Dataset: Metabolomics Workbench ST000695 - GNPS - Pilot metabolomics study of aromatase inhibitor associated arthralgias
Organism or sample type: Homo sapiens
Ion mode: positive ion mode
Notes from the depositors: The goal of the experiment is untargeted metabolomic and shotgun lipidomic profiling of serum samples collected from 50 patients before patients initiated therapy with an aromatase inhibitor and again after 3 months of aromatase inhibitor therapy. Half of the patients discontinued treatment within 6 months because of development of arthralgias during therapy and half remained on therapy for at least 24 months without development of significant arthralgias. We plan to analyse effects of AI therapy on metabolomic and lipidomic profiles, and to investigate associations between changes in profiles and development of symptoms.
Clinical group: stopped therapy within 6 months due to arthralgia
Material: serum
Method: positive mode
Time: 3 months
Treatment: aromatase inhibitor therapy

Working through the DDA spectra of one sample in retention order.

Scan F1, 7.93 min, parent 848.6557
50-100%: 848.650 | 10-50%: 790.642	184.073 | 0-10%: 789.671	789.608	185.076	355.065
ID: Lipid: PC O-42:6 (C50H90NO7P, [M+H]+).
Annotated peaks: 184.073: C5H15NO4P+; 790.642: C48H89NO5P+ loss of C2H2O2; 848.650: C50H91NO7P+ (precursor)

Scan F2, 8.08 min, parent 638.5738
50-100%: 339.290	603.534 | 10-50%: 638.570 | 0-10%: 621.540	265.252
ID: DG 18:1_18:1, C39H72O5, [M+NH4]+; diacylglycerol by its class-specific fragments.
Annotated peaks: 339.290: C21H39O3+; 603.534: C39H71O4+ loss of H2O + NH3; 638.570: C39H76NO5+ (precursor)

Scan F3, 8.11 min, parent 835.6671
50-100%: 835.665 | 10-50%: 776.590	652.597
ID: Lipid SM 42:2;O2 (C47H93N2O6P, [M+Na]+); chains and positions are not fixed. Confidence 0.95.
Annotated peaks: 776.590: C44H84NNaO6P+ loss of C3H9N; 835.665: C47H93N2NaO6P+ (precursor)

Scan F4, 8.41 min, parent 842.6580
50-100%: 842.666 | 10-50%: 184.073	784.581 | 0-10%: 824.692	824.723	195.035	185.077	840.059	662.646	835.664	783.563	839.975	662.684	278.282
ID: Level 3: PC 40:2 | C48H92NO8P | [M+H]+. Only the total of carbons and double bonds is known.
Annotated peaks: 184.073: C5H15NO4P+; 662.646: C43H84NO3+ loss of C5H9O5P; 784.581: C44H83NO8P+ loss of C4H10; 842.666: C48H93NO8P+ (precursor)

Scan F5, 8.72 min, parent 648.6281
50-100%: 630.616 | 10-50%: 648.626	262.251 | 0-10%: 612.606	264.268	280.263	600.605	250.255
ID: C42H82NO3+; most likely C42H81NO3 as [M+H]+. No structure assigned. Class: Sphingolipids. Confidence 0.99.
Annotated peaks: 262.251: C18H32N+; 264.268: C18H34N+; 280.263: C18H34NO+; 612.606: C42H78NO+ loss of 2 H2O; 630.616: C42H80NO2+ loss of H2O; 648.626: C42H82NO3+ (precursor)

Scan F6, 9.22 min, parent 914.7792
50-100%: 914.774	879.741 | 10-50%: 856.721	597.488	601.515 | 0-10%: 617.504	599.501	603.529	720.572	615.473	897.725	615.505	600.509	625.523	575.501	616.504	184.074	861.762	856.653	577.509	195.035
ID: C57H104NO7+; most likely C57H100O7 as [M+NH4]+. No structure assigned. Class: Glycerolipids. Confidence 0.93.
Annotated peaks: 597.488: C39H65O4+; 599.501: C39H67O4+; 601.515: C39H69O4+; 879.741: C57H99O6+ loss of H2O + NH3; 914.774: C57H104NO7+ (precursor)

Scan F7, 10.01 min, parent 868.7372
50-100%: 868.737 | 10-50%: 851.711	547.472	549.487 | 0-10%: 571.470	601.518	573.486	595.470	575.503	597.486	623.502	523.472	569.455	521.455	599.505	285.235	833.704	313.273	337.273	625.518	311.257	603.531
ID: Lipid: TG 52:6 (C55H94O6, [M+NH4]+).
Annotated peaks: 311.257: C19H35O3+; 313.273: C19H37O3+; 337.273: C21H37O3+; 521.455: C33H61O4+; 523.472: C33H63O4+; 547.472: C35H63O4+; 549.487: C35H65O4+; 569.455: C37H61O4+; 571.470: C37H63O4+; 573.486: C37H65O4+; 575.503: C37H67O4+; 595.470: C39H63O4+; 597.486: C39H65O4+; 599.505: C39H67O4+; 601.518: C39H69O4+; 603.531: C39H71O4+; 623.502: C41H67O4+; 625.518: C41H69O4+; 833.704: C55H93O5+ loss of H2O + NH3; 851.711: C55H95O6+ loss of NH3; 868.737: C55H98NO6+ (precursor)

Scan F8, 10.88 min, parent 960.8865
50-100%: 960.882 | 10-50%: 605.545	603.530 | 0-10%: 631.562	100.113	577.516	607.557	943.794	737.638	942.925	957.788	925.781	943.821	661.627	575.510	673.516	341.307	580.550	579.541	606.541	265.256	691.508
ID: No annotation.

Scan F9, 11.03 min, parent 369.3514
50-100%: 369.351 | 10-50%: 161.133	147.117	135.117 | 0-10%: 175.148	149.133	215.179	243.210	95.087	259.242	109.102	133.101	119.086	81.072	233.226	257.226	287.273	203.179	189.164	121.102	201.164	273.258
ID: Ion formula C27H45+; adduct and structure open. Class: Steroids and steroid derivatives. Confidence 1.00.
Annotated peaks: 95.087: C7H11+; 109.102: C8H13+; 119.086: C9H11+; 121.102: C9H13+; 133.101: C10H13+; 135.117: C10H15+; 147.117: C11H15+; 149.133: C11H17+; 161.133: C12H17+; 175.148: C13H19+ loss of C14H26; 189.164: C14H21+ loss of C13H24; 201.164: C15H21+ loss of C12H24; 203.179: C15H23+ loss of C12H22; 215.179: C16H23+ loss of C11H22; 233.226: C17H29+ loss of C10H16; 243.210: C18H27+ loss of C9H18; 257.226: C19H29+ loss of C8H16; 259.242: C19H31+ loss of C8H14; 273.258: C20H33+ loss of C7H12; 287.273: C21H35+ loss of C6H10; 369.351: C27H45+ (precursor)

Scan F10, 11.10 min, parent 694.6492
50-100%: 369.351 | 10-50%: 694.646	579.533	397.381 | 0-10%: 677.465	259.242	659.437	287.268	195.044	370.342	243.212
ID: Ion formula C47H84NO2+; adduct and structure open. Class: Steroids and steroid derivatives. Confidence 1.00.
Annotated peaks: 259.242: C19H31+; 369.351: C27H45+; 397.381: C29H49+; 694.646: C47H84NO2+ (precursor)
